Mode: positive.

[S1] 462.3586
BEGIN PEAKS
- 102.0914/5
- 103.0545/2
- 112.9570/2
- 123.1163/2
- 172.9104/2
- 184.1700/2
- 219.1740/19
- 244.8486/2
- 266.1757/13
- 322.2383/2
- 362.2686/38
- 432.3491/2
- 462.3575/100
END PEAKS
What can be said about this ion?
Ion C28H48NO4+, likely [M+H]+ of C28H47NO4; structure open. Retention 4.5 min.
Peak formulas, by exact mass: 102.0914 C5H12NO+; 103.0545 C8H7+; 123.1163 C9H15+; 184.1700 C11H22NO+; 219.1740 C15H23O+; 266.1757 C15H24NO3+; 322.2383 C19H32NO3+; 362.2686 C22H36NO3+; 432.3491 C27H46NO3+; 462.3575 C28H48NO4+ precursor
Chance of each structure for C28H47NO4 [M+H]+: CC(C)(C)c1cc(CCC(=O)OCCN2C(C)(C)CC(O)CC2(C)C)cc(C(C)(C)C)c1O (in silico) (21%); CC(C)(C)c1cc(CCC(=O)OC2CC(C)(C)N(CCO)C(C)(C)C2)cc(C(C)(C)C)c1O (4%); CCCCc1cc(CCC(=O)OCCN2C(C)(C)CC(O)CC2(C)C)cc(CCCC)c1O (4%); none of these (71%)

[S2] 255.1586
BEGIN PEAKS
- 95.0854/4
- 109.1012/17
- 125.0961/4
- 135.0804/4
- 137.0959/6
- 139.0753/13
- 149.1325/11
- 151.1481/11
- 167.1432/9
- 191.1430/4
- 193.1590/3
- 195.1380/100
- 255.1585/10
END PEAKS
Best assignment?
Ion C14H23O4+, likely [M+H]+ of C14H22O4; structure open. Retention 4.2 min.
Peak formulas, by exact mass: 109.1012 C8H13+; 137.0959 C9H13O+; 139.0753 C8H11O2+; 149.1325 C11H17+; 151.1481 C11H19+; 167.1432 C11H19O+; 195.1380 C12H19O2+; 255.1585 C14H23O4+ precursor

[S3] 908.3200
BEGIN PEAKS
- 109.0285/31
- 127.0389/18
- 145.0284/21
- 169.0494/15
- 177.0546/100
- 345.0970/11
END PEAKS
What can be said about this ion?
Ion C42H54NO21+, likely [M+NH4]+ of C42H50O21; structure open. Class: Carboxylic acids and derivatives. Retention 4.2 min.
Peak formulas, by exact mass: 109.0285 C6H5O2+; 127.0389 C6H7O3+; 145.0284 C9H5O2+; 169.0494 C8H9O4+; 177.0546 C10H9O3+; 345.0970 C18H17O7+

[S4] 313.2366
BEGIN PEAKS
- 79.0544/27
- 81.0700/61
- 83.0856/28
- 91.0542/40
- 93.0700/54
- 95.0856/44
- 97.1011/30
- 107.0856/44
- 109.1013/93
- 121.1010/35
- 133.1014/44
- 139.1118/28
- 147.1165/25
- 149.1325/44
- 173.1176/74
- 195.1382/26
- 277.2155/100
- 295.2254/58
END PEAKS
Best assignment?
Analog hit: FA 18:2;O3 | [M+H-H2O]+ | delta +2.0157 | +H2. That gives C18H33O4+. Most simply two more hydrogens (a reduced form), position undetermined. The formula is firmer than the structure. Retention 3.8 min.
Peak formulas, by exact mass: 79.0544 C6H7+; 81.0700 C6H9+; 83.0856 C6H11+; 91.0542 C7H7+; 93.0700 C7H9+; 95.0856 C7H11+; 97.1011 C7H13+; 107.0856 C8H11+; 109.1013 C8H13+; 121.1010 C9H13+; 133.1014 C10H13+; 139.1118 C9H15O+; 147.1165 C11H15+; 149.1325 C11H17+; 195.1382 C12H19O2+; 277.2155 C18H29O2+; 295.2254 C18H31O3+

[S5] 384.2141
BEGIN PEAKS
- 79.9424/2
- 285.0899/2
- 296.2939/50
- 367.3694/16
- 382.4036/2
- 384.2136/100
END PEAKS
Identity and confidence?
Unknown. Retention 4.4 min.

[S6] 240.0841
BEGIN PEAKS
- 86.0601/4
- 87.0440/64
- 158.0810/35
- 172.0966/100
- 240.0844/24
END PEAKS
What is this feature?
Ion C9H15NNaO5+, likely [M+Na]+ of C9H15NO5; structure open. Class: Carboxylic acids and derivatives. Another ion of the same compound would help confirm this. Retention 4.5 min.
Peak formulas, by exact mass: 87.0440 C4H7O2+; 158.0810 C7H12NO3+; 172.0966 C8H14NO3+; 240.0844 C9H15NNaO5+ precursor

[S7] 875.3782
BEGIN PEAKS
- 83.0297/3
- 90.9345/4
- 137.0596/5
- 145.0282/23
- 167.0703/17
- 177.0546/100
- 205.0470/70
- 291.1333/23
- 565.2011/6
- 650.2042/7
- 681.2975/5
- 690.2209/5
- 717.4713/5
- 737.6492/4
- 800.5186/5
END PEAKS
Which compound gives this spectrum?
Not annotated. Retention 3.8 min.

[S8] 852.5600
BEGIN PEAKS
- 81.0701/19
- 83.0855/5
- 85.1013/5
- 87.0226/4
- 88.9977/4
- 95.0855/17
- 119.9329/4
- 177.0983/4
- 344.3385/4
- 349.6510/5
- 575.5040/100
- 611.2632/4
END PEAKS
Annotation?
[M+NH4]+ of PI 34:2, C43H79O13P (rule-based lipid annotation). Retention 4.6 min.
Peak formulas, by exact mass: 81.0701 C6H9+; 83.0855 C6H11+; 85.1013 C6H13+; 95.0855 C7H11+; 575.5040 C37H67O4+

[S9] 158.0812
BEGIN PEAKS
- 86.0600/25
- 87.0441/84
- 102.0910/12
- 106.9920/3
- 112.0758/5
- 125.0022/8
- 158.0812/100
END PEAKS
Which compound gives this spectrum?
The ion is C7H12NO3+. Retention 4.6 min.
Peak formulas, by exact mass: 86.0600 C4H8NO+; 87.0441 C4H7O2+; 102.0910 C5H12NO+; 112.0758 C6H10NO+; 158.0812 C7H12NO3+ precursor

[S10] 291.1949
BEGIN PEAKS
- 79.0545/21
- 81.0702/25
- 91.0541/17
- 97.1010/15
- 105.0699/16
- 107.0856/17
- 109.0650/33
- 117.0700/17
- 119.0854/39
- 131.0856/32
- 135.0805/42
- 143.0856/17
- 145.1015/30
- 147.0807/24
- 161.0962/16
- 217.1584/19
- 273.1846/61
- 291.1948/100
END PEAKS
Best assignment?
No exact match. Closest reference: FA 18:2;O3 ([M+H-2H2O]+ 293.2111), shifted by -2.0157 (-H2). Ion formula C18H27O3+. The formula is firmer than the structure. Retention 4.3 min.
Peak formulas, by exact mass: 79.0545 C6H7+; 81.0702 C6H9+; 91.0541 C7H7+; 97.1010 C7H13+; 105.0699 C8H9+; 107.0856 C8H11+; 109.0650 C7H9O+; 117.0700 C9H9+; 119.0854 C9H11+; 131.0856 C10H11+; 135.0805 C9H11O+; 143.0856 C11H11+; 145.1015 C11H13+; 147.0807 C10H11O+; 161.0962 C11H13O+; 273.1846 C18H25O2+; 291.1948 C18H27O3+ precursor

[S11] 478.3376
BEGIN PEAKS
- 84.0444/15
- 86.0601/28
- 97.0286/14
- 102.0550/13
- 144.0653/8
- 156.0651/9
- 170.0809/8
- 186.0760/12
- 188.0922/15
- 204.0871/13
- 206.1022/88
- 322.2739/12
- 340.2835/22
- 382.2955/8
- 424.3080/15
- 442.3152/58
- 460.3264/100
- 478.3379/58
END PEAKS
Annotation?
Ion C24H48NO8+, likely [M+H]+ of C24H47NO8; structure open. Retention 4.5 min.
Peak formulas, by exact mass: 84.0444 C4H6NO+; 86.0601 C4H8NO+; 97.0286 C5H5O2+; 102.0550 C4H8NO2+; 144.0653 C6H10NO3+; 156.0651 C7H10NO3+; 170.0809 C8H12NO3+; 186.0760 C8H12NO4+; 188.0922 C8H14NO4+; 204.0871 C8H14NO5+; 206.1022 C8H16NO5+; 340.2835 C20H38NO3+; 382.2955 C22H40NO4+; 424.3080 C24H42NO5+; 442.3152 C24H44NO6+; 460.3264 C24H46NO7+; 478.3379 C24H48NO8+ precursor

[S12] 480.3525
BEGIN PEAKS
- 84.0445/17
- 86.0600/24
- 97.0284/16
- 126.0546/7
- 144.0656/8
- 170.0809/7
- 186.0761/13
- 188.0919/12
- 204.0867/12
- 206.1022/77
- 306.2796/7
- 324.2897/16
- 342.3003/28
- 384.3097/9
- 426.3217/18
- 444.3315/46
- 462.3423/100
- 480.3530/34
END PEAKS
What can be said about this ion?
Ion C24H50NO8+, likely [M+H]+ of C24H49NO8; structure open. Retention 4.7 min.
Peak formulas, by exact mass: 84.0445 C4H6NO+; 86.0600 C4H8NO+; 97.0284 C5H5O2+; 126.0546 C6H8NO2+; 144.0656 C6H10NO3+; 170.0809 C8H12NO3+; 186.0761 C8H12NO4+; 188.0919 C8H14NO4+; 204.0867 C8H14NO5+; 206.1022 C8H16NO5+; 342.3003 C20H40NO3+; 384.3097 C22H42NO4+; 426.3217 C24H44NO5+; 444.3315 C24H46NO6+; 462.3423 C24H48NO7+; 480.3530 C24H50NO8+ precursor

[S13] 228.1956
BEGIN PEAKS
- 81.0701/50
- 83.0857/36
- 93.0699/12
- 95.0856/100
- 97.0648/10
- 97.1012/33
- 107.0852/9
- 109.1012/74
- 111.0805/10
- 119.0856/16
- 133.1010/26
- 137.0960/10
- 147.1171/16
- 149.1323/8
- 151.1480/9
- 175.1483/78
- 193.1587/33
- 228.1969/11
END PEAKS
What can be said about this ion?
The ion is C13H26NO2+. Class: Fatty Acyls. Retention 4.1 min.
Peak formulas, by exact mass: 81.0701 C6H9+; 83.0857 C6H11+; 93.0699 C7H9+; 95.0856 C7H11+; 97.0648 C6H9O+; 97.1012 C7H13+; 107.0852 C8H11+; 109.1012 C8H13+; 111.0805 C7H11O+; 119.0856 C9H11+; 133.1010 C10H13+; 147.1171 C11H15+; 149.1323 C11H17+; 151.1480 C11H19+; 175.1483 C13H19+; 193.1587 C13H21O+; 228.1969 C13H26NO2+ precursor

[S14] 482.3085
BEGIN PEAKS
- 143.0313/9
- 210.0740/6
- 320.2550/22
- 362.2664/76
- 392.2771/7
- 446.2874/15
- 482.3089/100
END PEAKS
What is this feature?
The ion is C24H45NNaO7+. Another ion of the same compound would help confirm this. Retention 4.7 min.
Peak formulas, by exact mass: 143.0313 C4H8NaO4+; 210.0740 C8H13NNaO4+; 320.2550 C18H35NNaO2+; 362.2664 C20H37NNaO3+; 482.3089 C24H45NNaO7+ precursor

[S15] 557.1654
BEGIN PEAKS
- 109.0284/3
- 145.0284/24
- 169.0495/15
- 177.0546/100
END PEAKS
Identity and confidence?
The ion is C28H29O12+. Class: Cinnamic acids and derivatives. Retention 4.2 min.
Peak formulas, by exact mass: 145.0284 C9H5O2+; 169.0495 C8H9O4+; 177.0546 C10H9O3+

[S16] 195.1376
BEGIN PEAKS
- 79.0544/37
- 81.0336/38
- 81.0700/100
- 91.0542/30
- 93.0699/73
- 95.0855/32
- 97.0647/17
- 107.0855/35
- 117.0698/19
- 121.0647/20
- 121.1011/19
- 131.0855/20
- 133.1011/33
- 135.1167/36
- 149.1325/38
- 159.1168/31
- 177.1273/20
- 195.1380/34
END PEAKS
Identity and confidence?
The ion is C12H19O2+. Retention 4.1 min.
Peak formulas, by exact mass: 79.0544 C6H7+; 81.0336 C5H5O+; 81.0700 C6H9+; 91.0542 C7H7+; 93.0699 C7H9+; 95.0855 C7H11+; 97.0647 C6H9O+; 107.0855 C8H11+; 117.0698 C9H9+; 121.0647 C8H9O+; 121.1011 C9H13+; 131.0855 C10H11+; 133.1011 C10H13+; 135.1167 C10H15+; 149.1325 C11H17+; 159.1168 C12H15+; 177.1273 C12H17O+; 195.1380 C12H19O2+ precursor

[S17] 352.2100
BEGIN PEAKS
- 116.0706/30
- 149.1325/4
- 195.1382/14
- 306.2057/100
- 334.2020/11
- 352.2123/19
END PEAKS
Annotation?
Ion C19H30NO5+, likely [M+H]+ of C19H29NO5; structure open. Class: Carboxylic acids and derivatives. Retention 4.0 min.
Peak formulas, by exact mass: 116.0706 C5H10NO2+; 195.1382 C12H19O2+; 306.2057 C18H28NO3+; 334.2020 C19H28NO4+; 352.2123 C19H30NO5+ precursor

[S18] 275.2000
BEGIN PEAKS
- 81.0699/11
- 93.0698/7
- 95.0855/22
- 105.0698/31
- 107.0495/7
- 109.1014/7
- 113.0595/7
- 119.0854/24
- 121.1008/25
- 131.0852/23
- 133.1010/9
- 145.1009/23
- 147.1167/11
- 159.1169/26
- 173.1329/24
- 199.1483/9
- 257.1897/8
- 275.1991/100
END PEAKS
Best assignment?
The ion is C18H27O2+. Retention 4.6 min.
Peak formulas, by exact mass: 81.0699 C6H9+; 93.0698 C7H9+; 95.0855 C7H11+; 105.0698 C8H9+; 107.0495 C7H7O+; 109.1014 C8H13+; 113.0595 C6H9O2+; 119.0854 C9H11+; 121.1008 C9H13+; 131.0852 C10H11+; 133.1010 C10H13+; 145.1009 C11H13+; 147.1167 C11H15+; 159.1169 C12H15+; 173.1329 C13H17+; 199.1483 C15H19+; 257.1897 C18H25O+; 275.1991 C18H27O2+ precursor

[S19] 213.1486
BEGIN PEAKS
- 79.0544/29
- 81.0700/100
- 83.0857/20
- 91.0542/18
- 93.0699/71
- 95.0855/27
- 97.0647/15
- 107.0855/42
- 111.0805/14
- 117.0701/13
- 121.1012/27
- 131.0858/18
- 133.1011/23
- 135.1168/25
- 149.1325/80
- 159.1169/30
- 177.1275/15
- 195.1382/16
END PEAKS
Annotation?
The ion is C12H21O3+. Retention 4.3 min.
Peak formulas, by exact mass: 79.0544 C6H7+; 81.0700 C6H9+; 83.0857 C6H11+; 91.0542 C7H7+; 93.0699 C7H9+; 95.0855 C7H11+; 97.0647 C6H9O+; 107.0855 C8H11+; 111.0805 C7H11O+; 117.0701 C9H9+; 121.1012 C9H13+; 131.0858 C10H11+; 133.1011 C10H13+; 135.1168 C10H15+; 149.1325 C11H17+; 159.1169 C12H15+; 177.1275 C12H17O+; 195.1382 C12H19O2+

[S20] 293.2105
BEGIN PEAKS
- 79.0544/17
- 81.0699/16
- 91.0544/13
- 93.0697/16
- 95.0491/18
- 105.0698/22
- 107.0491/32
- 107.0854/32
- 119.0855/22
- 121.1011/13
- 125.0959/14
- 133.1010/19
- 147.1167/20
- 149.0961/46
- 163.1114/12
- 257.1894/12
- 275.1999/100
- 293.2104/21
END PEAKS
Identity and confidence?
The ion is C18H29O3+. Retention 4.6 min.
Peak formulas, by exact mass: 79.0544 C6H7+; 81.0699 C6H9+; 91.0544 C7H7+; 93.0697 C7H9+; 95.0491 C6H7O+; 105.0698 C8H9+; 107.0491 C7H7O+; 107.0854 C8H11+; 119.0855 C9H11+; 121.1011 C9H13+; 125.0959 C8H13O+; 133.1010 C10H13+; 147.1167 C11H15+; 149.0961 C10H13O+; 163.1114 C11H15O+; 257.1894 C18H25O+; 275.1999 C18H27O2+; 293.2104 C18H29O3+ precursor

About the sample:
Organism: Zea mays
MS platform: Q-Exactive
Preparation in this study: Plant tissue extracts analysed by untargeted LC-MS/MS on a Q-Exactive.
Time: time point T1
Material: seed
Treatment: uninoculated control
Study: Corn Time Laps II
Tags: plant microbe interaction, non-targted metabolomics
